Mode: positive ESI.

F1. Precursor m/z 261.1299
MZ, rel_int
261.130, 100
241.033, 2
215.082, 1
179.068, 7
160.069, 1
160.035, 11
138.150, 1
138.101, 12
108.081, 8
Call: Unassigned. Retention 1295 s.

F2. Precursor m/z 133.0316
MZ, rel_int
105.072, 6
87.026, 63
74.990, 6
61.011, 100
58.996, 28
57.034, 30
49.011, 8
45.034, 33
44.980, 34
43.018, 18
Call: Likely formula C5H8O2S ([M+H]+, ion C5H9O2S+). Retention 1383 s.
Peaks: 87.026: C4H7S+ (loss of CH2O2); 74.990: C2H3OS+ (loss of C3H6O); 61.011: C2H5S+ (loss of C3H4O2); 58.996: C2H3S+ (loss of C3H6O2); 57.034: C3H5O+ (loss of C2H4OS); 49.011: CH5S+ (loss of C4H4O2); 45.034: C2H5O+ (loss of C3H4OS); 44.980: CHS+ (loss of C4H8O2); 43.018: C2H3O+ (loss of C3H6OS)
Structure candidates for C5H8O2S [M+H]+, most likely first: 3-methylsulfanyloxolan-2-one, CSC1CCOC1=O, p=23%; other, p=77%

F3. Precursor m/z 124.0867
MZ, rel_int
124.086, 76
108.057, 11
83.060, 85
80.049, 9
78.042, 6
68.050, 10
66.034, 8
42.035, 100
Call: The ion is C6H10N3+. Retention 1352 s.
Peaks: 124.086: C6H10N3+ precursor; 83.060: C4H7N2+ (loss of C2H3N); 80.049: C5H6N+ (loss of CH4N2); 68.050: C4H6N+ (loss of C2H4N2); 66.034: C4H4N+ (loss of C2H6N2); 42.035: C2H4N+ (loss of C4H6N2)

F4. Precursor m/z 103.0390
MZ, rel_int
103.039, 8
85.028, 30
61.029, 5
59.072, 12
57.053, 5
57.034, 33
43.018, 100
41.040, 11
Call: The ion is C4H7O3+. Retention 1372 s.
Peaks: 103.039: C4H7O3+ precursor; 85.028: C4H5O2+ (loss of H2O); 57.034: C3H5O+ (loss of CH2O2); 43.018: C2H3O+ (loss of C2H4O2); 41.040: C3H5+ (loss of CH2O3)

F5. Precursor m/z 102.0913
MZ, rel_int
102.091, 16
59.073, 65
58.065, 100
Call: The ion is C5H12NO+. Likely class: Organonitrogen compounds. Retention 1345 s.
Peaks: 102.091: C5H12NO+ precursor; 58.065: C3H8N+ (loss of C2H4O)

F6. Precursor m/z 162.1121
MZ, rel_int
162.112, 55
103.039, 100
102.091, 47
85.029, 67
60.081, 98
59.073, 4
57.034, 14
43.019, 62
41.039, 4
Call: The ion is C7H16NO3+. Likely class: Organonitrogen compounds. Retention 1357 s.
Peaks: 162.112: C7H16NO3+ precursor; 103.039: C4H7O3+ (loss of C3H9N); 102.091: C5H12NO+ (loss of C2H4O2); 85.029: C4H5O2+ (loss of C3H11NO); 60.081: C3H10N+ (loss of C4H6O3); 57.034: C3H5O+ (loss of C4H11NO2); 43.019: C2H3O+ (loss of C5H13NO2); 41.039: C3H5+ (loss of C4H11NO3)

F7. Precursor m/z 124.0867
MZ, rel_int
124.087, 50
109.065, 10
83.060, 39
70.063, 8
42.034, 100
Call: The ion is C6H10N3+. Retention 1350 s.
Peaks: 124.087: C6H10N3+ precursor; 83.060: C4H7N2+ (loss of C2H3N); 42.034: C2H4N+ (loss of C4H6N2)

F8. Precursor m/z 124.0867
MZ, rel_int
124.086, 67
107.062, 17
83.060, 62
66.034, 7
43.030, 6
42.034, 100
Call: The ion is C6H10N3+. Retention 1385 s.
Peaks: 124.086: C6H10N3+ precursor; 83.060: C4H7N2+ (loss of C2H3N); 66.034: C4H4N+ (loss of C2H6N2); 42.034: C2H4N+ (loss of C4H6N2)

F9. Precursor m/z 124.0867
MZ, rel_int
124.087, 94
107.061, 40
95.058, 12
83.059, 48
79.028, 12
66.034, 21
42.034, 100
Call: The ion is C6H10N3+. Retention 1317 s.
Peaks: 124.087: C6H10N3+ precursor; 107.061: C6H7N2+ (loss of NH3); 66.034: C4H4N+ (loss of C2H6N2); 42.034: C2H4N+ (loss of C4H6N2)

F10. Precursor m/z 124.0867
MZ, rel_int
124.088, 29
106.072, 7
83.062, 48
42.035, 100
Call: The ion is C6H10N3+. Retention 1388 s.
Peaks: 42.035: C2H4N+ (loss of C4H6N2)

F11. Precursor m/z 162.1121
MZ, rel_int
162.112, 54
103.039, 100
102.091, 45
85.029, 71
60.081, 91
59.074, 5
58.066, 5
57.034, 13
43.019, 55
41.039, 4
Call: The ion is C7H16NO3+. Likely class: Organonitrogen compounds. Retention 1291 s.
Peaks: 162.112: C7H16NO3+ precursor; 103.039: C4H7O3+ (loss of C3H9N); 102.091: C5H12NO+ (loss of C2H4O2); 85.029: C4H5O2+ (loss of C3H11NO); 60.081: C3H10N+ (loss of C4H6O3); 58.066: C3H8N+ (loss of C4H8O3); 57.034: C3H5O+ (loss of C4H11NO2); 43.019: C2H3O+ (loss of C5H13NO2); 41.039: C3H5+ (loss of C4H11NO3)

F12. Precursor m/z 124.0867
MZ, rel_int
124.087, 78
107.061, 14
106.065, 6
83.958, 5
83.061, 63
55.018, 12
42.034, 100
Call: The ion is C6H10N3+. Retention 1315 s.
Peaks: 124.087: C6H10N3+ precursor; 107.061: C6H7N2+ (loss of NH3); 83.061: C4H7N2+ (loss of C2H3N); 42.034: C2H4N+ (loss of C4H6N2)

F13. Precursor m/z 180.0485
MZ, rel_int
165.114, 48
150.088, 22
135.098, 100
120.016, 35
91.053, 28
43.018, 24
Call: Unassigned. Retention 1286 s.

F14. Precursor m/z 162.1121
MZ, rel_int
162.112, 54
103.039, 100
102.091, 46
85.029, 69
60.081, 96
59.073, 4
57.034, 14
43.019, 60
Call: The ion is C7H16NO3+. Likely class: Organonitrogen compounds. Retention 1324 s.
Peaks: 162.112: C7H16NO3+ precursor; 103.039: C4H7O3+ (loss of C3H9N); 102.091: C5H12NO+ (loss of C2H4O2); 85.029: C4H5O2+ (loss of C3H11NO); 60.081: C3H10N+ (loss of C4H6O3); 57.034: C3H5O+ (loss of C4H11NO2); 43.019: C2H3O+ (loss of C5H13NO2)

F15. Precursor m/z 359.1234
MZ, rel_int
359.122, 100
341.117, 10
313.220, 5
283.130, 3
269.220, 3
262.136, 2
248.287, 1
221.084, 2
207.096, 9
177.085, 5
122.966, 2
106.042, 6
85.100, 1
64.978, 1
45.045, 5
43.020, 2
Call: No confident match or formula. Retention 1268 s.

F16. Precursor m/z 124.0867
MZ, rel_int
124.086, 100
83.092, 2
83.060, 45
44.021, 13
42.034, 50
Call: The ion is C6H10N3+. Retention 1283 s.
Peaks: 124.086: C6H10N3+ precursor; 83.060: C4H7N2+ (loss of C2H3N); 42.034: C2H4N+ (loss of C4H6N2)

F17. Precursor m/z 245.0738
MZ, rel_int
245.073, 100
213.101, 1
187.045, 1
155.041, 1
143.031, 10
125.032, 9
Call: Likely formula C7H14N2O6 ([M+Na]+, ion C7H14N2NaO6+). Retention 1315 s.
Peaks: 245.073: C7H14N2NaO6+ precursor; 125.032: C3H6N2NaO2+ (loss of C4H8O4)
Structure candidates for C7H14N2O6 [M+Na]+, most likely first: Antibiotic SF 1933, NC(=O)NC(C=O)C(O)C(O)C(O)CO, p=13%; 2-(carbamoylamino)-2-deoxy-galactopyranose, NC(=O)NC1C(O)OC(CO)C(O)C1O, p=4%; other, p=83%

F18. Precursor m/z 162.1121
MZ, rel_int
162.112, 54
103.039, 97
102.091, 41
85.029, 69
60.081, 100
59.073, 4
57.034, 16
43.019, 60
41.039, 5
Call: The ion is C7H16NO3+. Retention 1289 s.
Peaks: 162.112: C7H16NO3+ precursor; 103.039: C4H7O3+ (loss of C3H9N); 102.091: C5H12NO+ (loss of C2H4O2); 85.029: C4H5O2+ (loss of C3H11NO); 60.081: C3H10N+ (loss of C4H6O3); 57.034: C3H5O+ (loss of C4H11NO2); 43.019: C2H3O+ (loss of C5H13NO2); 41.039: C3H5+ (loss of C4H11NO3)

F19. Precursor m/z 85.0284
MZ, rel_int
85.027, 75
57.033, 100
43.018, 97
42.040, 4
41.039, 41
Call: The ion is C4H5O2+. May be an in-source fragment. Retention 1326 s.
Peaks: 57.033: C3H5O+ (loss of CO); 43.018: C2H3O+ (loss of C2H2O); 41.039: C3H5+ (loss of CO2)

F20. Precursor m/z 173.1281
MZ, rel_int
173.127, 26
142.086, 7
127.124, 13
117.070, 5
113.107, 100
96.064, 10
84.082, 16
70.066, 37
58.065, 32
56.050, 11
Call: Likely formula C8H16N2O2 ([M+H]+, ion C8H17N2O2+). Retention 1346 s.
Peaks: 173.127: C8H17N2O2+ precursor; 142.086: C7H12NO2+ (loss of CH5N); 113.107: C6H13N2+ (loss of C2H4O2); 70.066: C4H8N+ (loss of C4H9NO2); 58.065: C3H8N+ (loss of C5H9NO2); 56.050: C3H6N+ (loss of C5H11NO2)
Structure candidates for C8H16N2O2 [M+H]+, most likely first: 2-(1,4-dimethylpiperazin-2-yl)acetic acid, CN1CCN(C)C(CC(=O)O)C1, p=41%; other, p=59%

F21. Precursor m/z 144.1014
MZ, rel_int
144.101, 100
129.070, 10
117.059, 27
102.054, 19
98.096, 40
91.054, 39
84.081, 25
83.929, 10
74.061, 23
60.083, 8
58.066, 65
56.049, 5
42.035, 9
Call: The ion is C7H14NO2+. Likely class: Carboxylic acids and derivatives. May be an in-source fragment. Retention 1307 s.
Peaks: 144.101: C7H14NO2+ precursor; 102.054: C4H8NO2+ (loss of C3H6); 98.096: C6H12N+ (loss of CH2O2); 91.054: C7H7+ (loss of 2 H2O + NH3); 84.081: C5H10N+ (loss of C2H4O2); 74.061: C3H8NO+ (loss of C4H6O); 58.066: C3H8N+ (loss of C4H6O2); 56.049: C3H6N+ (loss of C4H8O2); 42.035: C2H4N+ (loss of C5H10O2)

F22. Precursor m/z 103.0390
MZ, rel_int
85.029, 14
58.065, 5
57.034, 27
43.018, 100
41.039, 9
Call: The ion is C4H7O3+. Retention 1307 s.
Peaks: 85.029: C4H5O2+ (loss of H2O); 57.034: C3H5O+ (loss of CH2O2); 43.018: C2H3O+ (loss of C2H4O2); 41.039: C3H5+ (loss of CH2O3)

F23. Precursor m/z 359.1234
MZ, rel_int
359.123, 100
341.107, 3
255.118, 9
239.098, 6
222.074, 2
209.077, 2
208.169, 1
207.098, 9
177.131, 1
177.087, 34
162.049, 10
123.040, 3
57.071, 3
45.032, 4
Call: Unknown. Retention 1328 s.

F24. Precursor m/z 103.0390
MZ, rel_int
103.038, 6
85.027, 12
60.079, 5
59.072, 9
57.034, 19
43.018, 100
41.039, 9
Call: The ion is C4H7O3+. Retention 1374 s.
Peaks: 103.038: C4H7O3+ precursor; 85.027: C4H5O2+ (loss of H2O); 57.034: C3H5O+ (loss of CH2O2); 43.018: C2H3O+ (loss of C2H4O2); 41.039: C3H5+ (loss of CH2O3)

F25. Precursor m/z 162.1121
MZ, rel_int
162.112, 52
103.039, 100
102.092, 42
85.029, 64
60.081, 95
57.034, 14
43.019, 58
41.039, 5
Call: The ion is C7H16NO3+. Likely class: Organonitrogen compounds. Retention 1355 s.
Peaks: 162.112: C7H16NO3+ precursor; 103.039: C4H7O3+ (loss of C3H9N); 102.092: C5H12NO+ (loss of C2H4O2); 85.029: C4H5O2+ (loss of C3H11NO); 60.081: C3H10N+ (loss of C4H6O3); 57.034: C3H5O+ (loss of C4H11NO2); 43.019: C2H3O+ (loss of C5H13NO2); 41.039: C3H5+ (loss of C4H11NO3)

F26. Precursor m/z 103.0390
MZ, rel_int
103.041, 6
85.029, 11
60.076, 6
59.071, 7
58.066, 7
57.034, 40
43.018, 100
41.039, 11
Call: The ion is C4H7O3+. Retention 1338 s.
Peaks: 85.029: C4H5O2+ (loss of H2O); 57.034: C3H5O+ (loss of CH2O2); 43.018: C2H3O+ (loss of C2H4O2); 41.039: C3H5+ (loss of CH2O3)

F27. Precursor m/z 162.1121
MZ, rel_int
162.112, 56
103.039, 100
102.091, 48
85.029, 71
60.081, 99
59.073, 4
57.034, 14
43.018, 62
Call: The ion is C7H16NO3+. Likely class: Organonitrogen compounds. Retention 1322 s.
Peaks: 162.112: C7H16NO3+ precursor; 103.039: C4H7O3+ (loss of C3H9N); 102.091: C5H12NO+ (loss of C2H4O2); 85.029: C4H5O2+ (loss of C3H11NO); 60.081: C3H10N+ (loss of C4H6O3); 57.034: C3H5O+ (loss of C4H11NO2); 43.018: C2H3O+ (loss of C5H13NO2)

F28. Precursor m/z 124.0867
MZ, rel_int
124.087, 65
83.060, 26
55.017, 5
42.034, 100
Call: The ion is C6H10N3+. Retention 1282 s.
Peaks: 124.087: C6H10N3+ precursor; 83.060: C4H7N2+ (loss of C2H3N); 42.034: C2H4N+ (loss of C4H6N2)

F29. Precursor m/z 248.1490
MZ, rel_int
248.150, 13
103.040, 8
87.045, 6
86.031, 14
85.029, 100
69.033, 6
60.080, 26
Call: [M+H]+ of CAR 4:0;O, C11H21NO5 (rule-based lipid annotation). Retention 1278 s.
Peaks: 248.150: C11H22NO5+ precursor; 87.045: C4H7O2+ (loss of C7H15NO3); 85.029: C4H5O2+ (loss of C7H17NO3); 69.033: C4H5O+ (loss of C7H17NO4); 60.080: C3H10N+ (loss of C8H12O5)

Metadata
Organism or sample type: Homo sapiens
Acquired on: 6545 Q-TOF LC/MS
This injection: dose: 20 uL injection
Title: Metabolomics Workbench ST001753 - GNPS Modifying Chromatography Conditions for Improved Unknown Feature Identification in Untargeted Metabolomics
Keywords: GNPS
MassIVE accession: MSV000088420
